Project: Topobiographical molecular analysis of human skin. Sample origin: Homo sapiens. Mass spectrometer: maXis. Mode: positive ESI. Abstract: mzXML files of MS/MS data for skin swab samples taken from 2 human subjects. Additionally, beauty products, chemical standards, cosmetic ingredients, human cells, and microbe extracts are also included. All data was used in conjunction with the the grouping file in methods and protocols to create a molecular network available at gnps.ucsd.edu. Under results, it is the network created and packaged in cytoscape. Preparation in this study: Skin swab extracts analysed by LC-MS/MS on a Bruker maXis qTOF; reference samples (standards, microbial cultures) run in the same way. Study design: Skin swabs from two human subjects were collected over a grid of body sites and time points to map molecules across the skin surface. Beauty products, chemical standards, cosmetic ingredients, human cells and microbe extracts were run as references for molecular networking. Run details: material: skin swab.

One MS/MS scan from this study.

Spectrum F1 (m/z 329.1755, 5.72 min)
# Intense (40-100%)
149.0596 [C9H9O2+] 105.0336 [C7H5O+]
# Moderate (10-40%)
275.2034 163.0792 119.0478 [C8H7O+]
# Faint (0-10%)
327.3452 310.3101 294.2178 293.2184 285.2840 265.2209 254.0626 242.9642 229.0583 191.1407 [C13H19O+] 179.1091 155.0830 [C12H11+] 104.9134
Result: The ion is C20H25O4+. Estimated probability 0.91.
